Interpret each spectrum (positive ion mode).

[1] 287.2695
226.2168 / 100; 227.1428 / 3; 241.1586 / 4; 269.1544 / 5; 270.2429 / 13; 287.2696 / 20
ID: C16H35N2O2+; most likely C16H34N2O2 as [M+H]+. No structure assigned. Estimated probability 0.95. Observed at 504 s.
Chance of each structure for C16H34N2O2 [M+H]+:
N-[2-(2-hydroxyethylamino)ethyl]dodecanamide, CCCCCCCCCCCC(=O)NCCNCCO (0.46)
other (0.54)
Assigned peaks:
287.2696 = precursor
270.2429 = C16H32NO2+ (NH3 lost)
226.2168 = C14H28NO+ (C2H7NO lost)

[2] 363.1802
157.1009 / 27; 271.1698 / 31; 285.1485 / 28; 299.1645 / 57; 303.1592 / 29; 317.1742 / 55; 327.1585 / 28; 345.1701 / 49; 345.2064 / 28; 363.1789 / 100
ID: C20H27O6+; most likely C20H26O6 as [M+H]+. No structure assigned. Estimated probability 0.90. Observed at 495 s.
Assigned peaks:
363.1789 = precursor
345.1701 = C20H25O5+ (H2O lost)
327.1585 = C20H23O4+ (2 H2O lost)
317.1742 = C19H25O4+ (CH2O2 lost)
303.1592 = C18H23O4+ (C2H4O2 lost)
299.1645 = C19H23O3+ (CH2O2 + H2O lost)
285.1485 = C18H21O3+ (C2H6O3 lost)
271.1698 = C18H23O2+ (C2H4O4 lost)
157.1009 = C12H13+

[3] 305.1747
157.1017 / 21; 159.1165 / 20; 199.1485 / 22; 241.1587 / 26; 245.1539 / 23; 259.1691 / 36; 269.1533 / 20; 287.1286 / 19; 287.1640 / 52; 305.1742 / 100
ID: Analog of parthenolide (C=C1C(=O)OC2C1CCC(C)=CCCC1(C)OC21); mass difference +56.0262, +C3H4O. So [M+H]+ of C18H24O4. The scaffold is a hypothesis. Observed at 490 s.
Assigned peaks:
305.1742 = precursor
287.1640 = C18H23O3+ (H2O lost)
269.1533 = C18H21O2+ (2 H2O lost)
259.1691 = C17H23O2+ (CH2O2 lost)
245.1539 = C16H21O2+ (C2H4O2 lost)
241.1587 = C17H21O+ (CH2O2 + H2O lost)
159.1165 = C12H15+
157.1017 = C12H13+

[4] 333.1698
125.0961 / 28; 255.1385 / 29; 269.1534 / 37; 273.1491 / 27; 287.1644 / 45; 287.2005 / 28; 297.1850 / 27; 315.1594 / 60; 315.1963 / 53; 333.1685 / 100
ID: Ion formula C19H25O5+; adduct and structure open. Estimated probability 1.00. Observed at 504 s.
Assigned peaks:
333.1685 = precursor
315.1594 = C19H23O4+ (H2O lost)
287.1644 = C18H23O3+ (CH2O2 lost)
273.1491 = C17H21O3+ (C2H4O2 lost)
269.1534 = C18H21O2+ (CH2O2 + H2O lost)
255.1385 = C17H19O2+ (C2H6O3 lost)
125.0961 = C8H13O+

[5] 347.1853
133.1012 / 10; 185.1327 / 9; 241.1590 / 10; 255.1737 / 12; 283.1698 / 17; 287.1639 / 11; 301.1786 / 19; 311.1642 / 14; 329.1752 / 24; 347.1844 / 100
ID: Ion formula C20H27O5+; adduct and structure open. Estimated probability 1.00. Observed at 488 s.
Assigned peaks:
347.1844 = precursor
329.1752 = C20H25O4+ (H2O lost)
311.1642 = C20H23O3+ (2 H2O lost)
287.1639 = C18H23O3+ (C2H4O2 lost)
283.1698 = C19H23O2+ (CH2O2 + H2O lost)
255.1737 = C18H23O+ (C2H4O4 lost)
241.1590 = C17H21O+
185.1327 = C14H17+
133.1012 = C10H13+

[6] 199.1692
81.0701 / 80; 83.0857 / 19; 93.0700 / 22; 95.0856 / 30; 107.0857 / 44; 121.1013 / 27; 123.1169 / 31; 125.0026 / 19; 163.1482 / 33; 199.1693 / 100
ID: Ion formula C12H23O2+; adduct and structure open. Estimated probability 1.00. Observed at 526 s.
Assigned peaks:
199.1693 = precursor
163.1482 = C12H19+ (2 H2O lost)
123.1169 = C9H15+ (C3H8O2 lost)
121.1013 = C9H13+ (C3H10O2 lost)
107.0857 = C8H11+ (C4H12O2 lost)
95.0856 = C7H11+
93.0700 = C7H9+
83.0857 = C6H11+
81.0701 = C6H9+

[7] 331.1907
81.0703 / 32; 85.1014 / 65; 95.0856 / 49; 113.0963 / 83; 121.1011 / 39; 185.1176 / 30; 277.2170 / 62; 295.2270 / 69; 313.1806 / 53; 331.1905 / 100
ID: Ion formula C20H27O4+; adduct and structure open. Estimated probability 1.00. Observed at 501 s.
Assigned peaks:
331.1905 = precursor
313.1806 = C20H25O3+ (H2O lost)
185.1176 = C10H17O3+
121.1011 = C9H13+
113.0963 = C7H13O+
95.0856 = C7H11+
85.1014 = C6H13+
81.0703 = C6H9+

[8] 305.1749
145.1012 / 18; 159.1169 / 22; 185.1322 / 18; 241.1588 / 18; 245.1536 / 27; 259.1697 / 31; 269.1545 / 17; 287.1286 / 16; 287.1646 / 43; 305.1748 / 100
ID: Ion formula C18H25O4+; adduct and structure open. Estimated probability 1.00. Observed at 502 s.
Assigned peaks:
305.1748 = precursor
287.1646 = C18H23O3+ (H2O lost)
269.1545 = C18H21O2+ (2 H2O lost)
259.1697 = C17H23O2+ (CH2O2 lost)
245.1536 = C16H21O2+ (C2H4O2 lost)
241.1588 = C17H21O+ (CH2O2 + H2O lost)
185.1322 = C14H17+
159.1169 = C12H15+
145.1012 = C11H13+

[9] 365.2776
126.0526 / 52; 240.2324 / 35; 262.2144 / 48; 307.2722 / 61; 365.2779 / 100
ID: [M+Na]+ of C19H38N2O3: Lauramidopropyl betaine, CCCCCCCCCCCC(=O)NCCC[N+](C)(C)CC(=O)[O-], or an isomer much like it. Estimated probability 0.94. Observed at 513 s.
Chance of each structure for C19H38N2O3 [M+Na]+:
Lauramidopropyl betaine, CCCCCCCCCCCC(=O)NCCC[N+](C)(C)CC(=O)[O-] (0.94)
other (0.06)
Assigned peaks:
365.2779 = precursor
307.2722 = C17H36N2NaO+ (C2H2O2 lost)
262.2144 = C15H29NNaO+
240.2324 = C15H30NO+
126.0526 = C4H9NNaO2+

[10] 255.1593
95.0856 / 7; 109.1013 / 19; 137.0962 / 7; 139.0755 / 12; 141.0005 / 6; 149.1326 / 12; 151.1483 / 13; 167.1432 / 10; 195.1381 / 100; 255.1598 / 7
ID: Ion formula C14H23O4+; adduct and structure open. Estimated probability 0.99. Observed at 505 s.
Assigned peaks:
255.1598 = precursor
195.1381 = C12H19O2+ (C2H4O2 lost)
167.1432 = C11H19O+ (C3H4O3 lost)
151.1483 = C11H19+
149.1326 = C11H17+
139.0755 = C8H11O2+
137.0962 = C9H13O+
109.1013 = C8H13+
95.0856 = C7H11+

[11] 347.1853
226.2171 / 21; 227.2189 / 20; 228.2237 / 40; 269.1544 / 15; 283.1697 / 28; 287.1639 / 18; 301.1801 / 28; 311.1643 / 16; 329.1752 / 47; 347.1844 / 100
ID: Ion formula C20H27O5+; adduct and structure open. Estimated probability 1.00. Observed at 506 s.
Assigned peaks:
347.1844 = precursor
329.1752 = C20H25O4+ (H2O lost)
311.1643 = C20H23O3+ (2 H2O lost)
301.1801 = C19H25O3+ (CH2O2 lost)
287.1639 = C18H23O3+ (C2H4O2 lost)
283.1697 = C19H23O2+ (CH2O2 + H2O lost)
269.1544 = C18H21O2+ (C2H6O3 lost)

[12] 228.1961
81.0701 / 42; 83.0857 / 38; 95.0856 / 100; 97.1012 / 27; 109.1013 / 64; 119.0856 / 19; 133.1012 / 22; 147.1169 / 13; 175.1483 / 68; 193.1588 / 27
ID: Ion formula C13H26NO2+; adduct and structure open. Estimated probability 1.00. Observed at 498 s.
Assigned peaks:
193.1588 = C13H21O+ (H2O + NH3 lost)
175.1483 = C13H19+ (2 H2O + NH3 lost)
147.1169 = C11H15+ (C2H11NO2 lost)
133.1012 = C10H13+ (C3H13NO2 lost)
119.0856 = C9H11+
109.1013 = C8H13+
97.1012 = C7H13+
95.0856 = C7H11+
83.0857 = C6H11+
81.0701 = C6H9+

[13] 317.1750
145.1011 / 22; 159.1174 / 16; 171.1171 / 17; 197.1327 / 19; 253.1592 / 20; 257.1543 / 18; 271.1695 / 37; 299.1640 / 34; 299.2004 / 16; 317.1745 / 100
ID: C19H25O4+; most likely C19H24O4 as [M+H]+. No structure assigned. Estimated probability 0.73. Observed at 525 s.
Assigned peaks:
317.1745 = precursor
299.1640 = C19H23O3+ (H2O lost)
271.1695 = C18H23O2+ (CH2O2 lost)
257.1543 = C17H21O2+ (C2H4O2 lost)
253.1592 = C18H21O+ (CH2O2 + H2O lost)
197.1327 = C15H17+
171.1171 = C13H15+
159.1174 = C12H15+
145.1011 = C11H13+

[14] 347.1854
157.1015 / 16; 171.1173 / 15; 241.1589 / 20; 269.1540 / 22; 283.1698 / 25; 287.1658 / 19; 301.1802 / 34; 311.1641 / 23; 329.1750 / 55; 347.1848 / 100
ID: Ion formula C20H27O5+; adduct and structure open. Estimated probability 1.00. Observed at 494 s.
Assigned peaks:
347.1848 = precursor
329.1750 = C20H25O4+ (H2O lost)
311.1641 = C20H23O3+ (2 H2O lost)
301.1802 = C19H25O3+ (CH2O2 lost)
283.1698 = C19H23O2+ (CH2O2 + H2O lost)
269.1540 = C18H21O2+ (C2H6O3 lost)
241.1589 = C17H21O+
171.1173 = C13H15+
157.1015 = C12H13+

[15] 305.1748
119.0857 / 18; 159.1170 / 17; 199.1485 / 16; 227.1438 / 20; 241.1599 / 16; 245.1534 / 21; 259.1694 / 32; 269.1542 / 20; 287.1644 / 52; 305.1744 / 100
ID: Ion formula C18H25O4+; adduct and structure open. Estimated probability 1.00. Observed at 508 s.
Assigned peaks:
305.1744 = precursor
287.1644 = C18H23O3+ (H2O lost)
269.1542 = C18H21O2+ (2 H2O lost)
259.1694 = C17H23O2+ (CH2O2 lost)
245.1534 = C16H21O2+ (C2H4O2 lost)
241.1599 = C17H21O+ (CH2O2 + H2O lost)
227.1438 = C16H19O+ (C2H6O3 lost)
199.1485 = C15H19+
159.1170 = C12H15+
119.0857 = C9H11+

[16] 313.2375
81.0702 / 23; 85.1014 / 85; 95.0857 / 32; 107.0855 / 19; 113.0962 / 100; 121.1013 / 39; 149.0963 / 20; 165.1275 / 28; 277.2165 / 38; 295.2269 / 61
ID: Ion formula C18H33O4+; adduct and structure open. Estimated probability 0.99. Observed at 498 s.
Assigned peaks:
295.2269 = C18H31O3+ (H2O lost)
277.2165 = C18H29O2+ (2 H2O lost)
165.1275 = C11H17O+
149.0963 = C10H13O+
121.1013 = C9H13+
113.0962 = C7H13O+
107.0855 = C8H11+
95.0857 = C7H11+
85.1014 = C6H13+
81.0702 = C6H9+

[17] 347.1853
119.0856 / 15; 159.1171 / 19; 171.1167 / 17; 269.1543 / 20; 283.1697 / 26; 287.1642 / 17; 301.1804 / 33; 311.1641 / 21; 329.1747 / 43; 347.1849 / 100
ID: Ion formula C20H27O5+; adduct and structure open. Estimated probability 0.99. Observed at 517 s.
Assigned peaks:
347.1849 = precursor
329.1747 = C20H25O4+ (H2O lost)
311.1641 = C20H23O3+ (2 H2O lost)
301.1804 = C19H25O3+ (CH2O2 lost)
287.1642 = C18H23O3+ (C2H4O2 lost)
283.1697 = C19H23O2+ (CH2O2 + H2O lost)
269.1543 = C18H21O2+ (C2H6O3 lost)
171.1167 = C13H15+
159.1171 = C12H15+
119.0856 = C9H11+

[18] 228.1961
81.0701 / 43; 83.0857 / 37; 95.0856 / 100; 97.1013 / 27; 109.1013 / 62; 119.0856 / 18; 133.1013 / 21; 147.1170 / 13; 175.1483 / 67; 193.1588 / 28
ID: Ion formula C13H26NO2+; adduct and structure open. Class: Fatty Acyls. Estimated probability 1.00. Observed at 504 s.
Assigned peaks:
193.1588 = C13H21O+ (H2O + NH3 lost)
175.1483 = C13H19+ (2 H2O + NH3 lost)
147.1170 = C11H15+ (C2H11NO2 lost)
133.1013 = C10H13+ (C3H13NO2 lost)
119.0856 = C9H11+
109.1013 = C8H13+
97.1013 = C7H13+
95.0856 = C7H11+
83.0857 = C6H11+
81.0701 = C6H9+

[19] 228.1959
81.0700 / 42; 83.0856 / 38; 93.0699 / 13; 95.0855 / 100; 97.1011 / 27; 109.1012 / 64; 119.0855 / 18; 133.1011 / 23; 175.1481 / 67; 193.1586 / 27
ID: Ion formula C13H26NO2+; adduct and structure open. Class: Fatty Acyls. Estimated probability 1.00. Observed at 492 s.
Assigned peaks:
193.1586 = C13H21O+ (H2O + NH3 lost)
175.1481 = C13H19+ (2 H2O + NH3 lost)
133.1011 = C10H13+ (C3H13NO2 lost)
119.0855 = C9H11+
109.1012 = C8H13+
97.1011 = C7H13+
95.0855 = C7H11+
93.0699 = C7H9+
83.0856 = C6H11+
81.0700 = C6H9+

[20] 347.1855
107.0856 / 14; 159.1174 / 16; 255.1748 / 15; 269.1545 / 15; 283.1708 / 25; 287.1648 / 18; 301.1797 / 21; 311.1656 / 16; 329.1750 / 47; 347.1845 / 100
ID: Ion formula C20H27O5+; adduct and structure open. Estimated probability 1.00. Observed at 523 s.
Assigned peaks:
347.1845 = precursor
329.1750 = C20H25O4+ (H2O lost)
301.1797 = C19H25O3+ (CH2O2 lost)
287.1648 = C18H23O3+ (C2H4O2 lost)
269.1545 = C18H21O2+ (C2H6O3 lost)
255.1748 = C18H23O+ (C2H4O4 lost)
159.1174 = C12H15+
107.0856 = C8H11+

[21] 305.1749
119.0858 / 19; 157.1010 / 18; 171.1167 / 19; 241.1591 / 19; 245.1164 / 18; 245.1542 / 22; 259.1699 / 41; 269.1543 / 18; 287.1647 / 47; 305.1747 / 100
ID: Ion formula C18H25O4+; adduct and structure open. Estimated probability 1.00. Observed at 496 s.
Assigned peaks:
305.1747 = precursor
287.1647 = C18H23O3+ (H2O lost)
269.1543 = C18H21O2+ (2 H2O lost)
259.1699 = C17H23O2+ (CH2O2 lost)
245.1542 = C16H21O2+ (C2H4O2 lost)
241.1591 = C17H21O+ (CH2O2 + H2O lost)
171.1167 = C13H15+
157.1010 = C12H13+
119.0858 = C9H11+

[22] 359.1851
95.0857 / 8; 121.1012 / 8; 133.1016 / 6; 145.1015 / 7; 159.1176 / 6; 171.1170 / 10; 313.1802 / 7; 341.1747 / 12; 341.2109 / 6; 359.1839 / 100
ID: Ion formula C21H27O5+; adduct and structure open. Estimated probability 1.00. Observed at 523 s.
Assigned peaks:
359.1839 = precursor
341.1747 = C21H25O4+ (H2O lost)
313.1802 = C20H25O3+ (CH2O2 lost)
171.1170 = C13H15+
159.1176 = C12H15+
145.1015 = C11H13+
133.1016 = C10H13+
121.1012 = C9H13+
95.0857 = C7H11+

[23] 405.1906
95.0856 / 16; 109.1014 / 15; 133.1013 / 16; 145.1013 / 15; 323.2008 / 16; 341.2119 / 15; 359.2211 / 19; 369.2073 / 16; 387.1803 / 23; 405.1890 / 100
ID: Ion formula C22H29O7+; adduct and structure open. Estimated probability 0.99. Observed at 512 s.
Assigned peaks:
405.1890 = precursor
387.1803 = C22H27O6+ (H2O lost)
145.1013 = C11H13+
133.1013 = C10H13+
109.1014 = C8H13+
95.0856 = C7H11+

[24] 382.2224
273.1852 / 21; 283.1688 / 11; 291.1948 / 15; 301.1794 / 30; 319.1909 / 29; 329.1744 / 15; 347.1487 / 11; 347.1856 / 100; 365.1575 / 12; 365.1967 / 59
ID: C20H32NO6+; most likely C20H28O6 as [M+NH4]+. No structure assigned. Estimated probability 0.96. Observed at 489 s.
Assigned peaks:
365.1967 = C20H29O6+ (NH3 lost)
347.1856 = C20H27O5+ (H2O + NH3 lost)
329.1744 = C20H25O4+ (2 H2O + NH3 lost)
319.1909 = C19H27O4+ (CH5NO2 lost)
301.1794 = C19H25O3+ (CH7NO3 lost)
291.1948 = C18H27O3+ (C2H5NO3 lost)
283.1688 = C19H23O2+ (CH9NO4 lost)
273.1852 = C18H25O2+

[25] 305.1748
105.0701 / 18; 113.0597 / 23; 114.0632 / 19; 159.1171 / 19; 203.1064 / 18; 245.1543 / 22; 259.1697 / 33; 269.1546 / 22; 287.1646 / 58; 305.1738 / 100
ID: Ion formula C18H25O4+; adduct and structure open. Estimated probability 0.99. Observed at 520 s.
Assigned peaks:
305.1738 = precursor
287.1646 = C18H23O3+ (H2O lost)
269.1546 = C18H21O2+ (2 H2O lost)
259.1697 = C17H23O2+ (CH2O2 lost)
245.1543 = C16H21O2+ (C2H4O2 lost)
203.1064 = C13H15O2+
159.1171 = C12H15+
113.0597 = C6H9O2+
105.0701 = C8H9+

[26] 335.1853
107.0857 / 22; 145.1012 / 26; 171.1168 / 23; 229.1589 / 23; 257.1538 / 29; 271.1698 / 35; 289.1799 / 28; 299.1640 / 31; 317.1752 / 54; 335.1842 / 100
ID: Ion formula C19H27O5+; adduct and structure open. Estimated probability 1.00. Observed at 511 s.
Assigned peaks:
335.1842 = precursor
317.1752 = C19H25O4+ (H2O lost)
299.1640 = C19H23O3+ (2 H2O lost)
289.1799 = C18H25O3+ (CH2O2 lost)
271.1698 = C18H23O2+ (CH2O2 + H2O lost)
257.1538 = C17H21O2+ (C2H6O3 lost)
229.1589 = C16H21O+
171.1168 = C13H15+
145.1012 = C11H13+
107.0857 = C8H11+

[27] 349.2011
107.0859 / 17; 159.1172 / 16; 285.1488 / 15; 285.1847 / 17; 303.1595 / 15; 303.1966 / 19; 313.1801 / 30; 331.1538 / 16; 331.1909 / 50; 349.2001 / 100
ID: Ion formula C20H29O5+; adduct and structure open. Estimated probability 1.00. Observed at 502 s.
Assigned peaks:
349.2001 = precursor
331.1909 = C20H27O4+ (H2O lost)
313.1801 = C20H25O3+ (2 H2O lost)
303.1966 = C19H27O3+ (CH2O2 lost)
303.1595 = C18H23O4+ (C2H6O lost)
285.1847 = C19H25O2+ (CH2O2 + H2O lost)
285.1488 = C18H21O3+ (C2H8O2 lost)
159.1172 = C12H15+
107.0859 = C8H11+

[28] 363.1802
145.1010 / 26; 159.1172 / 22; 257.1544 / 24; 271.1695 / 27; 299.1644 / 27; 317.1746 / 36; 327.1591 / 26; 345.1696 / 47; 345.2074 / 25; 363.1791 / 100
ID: C20H27O6+; most likely C20H26O6 as [M+H]+. No structure assigned. Estimated probability 0.91. Observed at 489 s.
Assigned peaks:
363.1791 = precursor
345.1696 = C20H25O5+ (H2O lost)
327.1591 = C20H23O4+ (2 H2O lost)
317.1746 = C19H25O4+ (CH2O2 lost)
299.1644 = C19H23O3+ (CH2O2 + H2O lost)
271.1695 = C18H23O2+ (C2H4O4 lost)
257.1544 = C17H21O2+
159.1172 = C12H15+
145.1010 = C11H13+

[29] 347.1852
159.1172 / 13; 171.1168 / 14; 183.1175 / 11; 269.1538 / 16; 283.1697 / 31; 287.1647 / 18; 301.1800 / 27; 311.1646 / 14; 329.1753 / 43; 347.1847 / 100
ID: Ion formula C20H27O5+; adduct and structure open. Estimated probability 1.00. Observed at 511 s.
Assigned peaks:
347.1847 = precursor
329.1753 = C20H25O4+ (H2O lost)
311.1646 = C20H23O3+ (2 H2O lost)
301.1800 = C19H25O3+ (CH2O2 lost)
287.1647 = C18H23O3+ (C2H4O2 lost)
283.1697 = C19H23O2+ (CH2O2 + H2O lost)
269.1538 = C18H21O2+ (C2H6O3 lost)
183.1175 = C14H15+
171.1168 = C13H15+
159.1172 = C12H15+

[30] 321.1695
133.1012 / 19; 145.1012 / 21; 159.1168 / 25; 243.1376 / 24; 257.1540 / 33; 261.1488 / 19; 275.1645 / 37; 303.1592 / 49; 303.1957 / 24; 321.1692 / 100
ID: C18H25O5+; most likely C18H24O5 as [M+H]+. No structure assigned. Estimated probability 0.87. Observed at 491 s.
Assigned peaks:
321.1692 = precursor
303.1592 = C18H23O4+ (H2O lost)
275.1645 = C17H23O3+ (CH2O2 lost)
261.1488 = C16H21O3+ (C2H4O2 lost)
257.1540 = C17H21O2+ (CH2O2 + H2O lost)
243.1376 = C16H19O2+ (C2H6O3 lost)
159.1168 = C12H15+
145.1012 = C11H13+
133.1012 = C10H13+

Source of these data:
Source given for the study: environmental samples
Mass spectrometer: Q Exactive
Material: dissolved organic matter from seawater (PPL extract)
Extract: solid phase extraction (PPL), methanol
Method: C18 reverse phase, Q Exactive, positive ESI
Study: Lab ETNP 2017 and 2018
MassIVE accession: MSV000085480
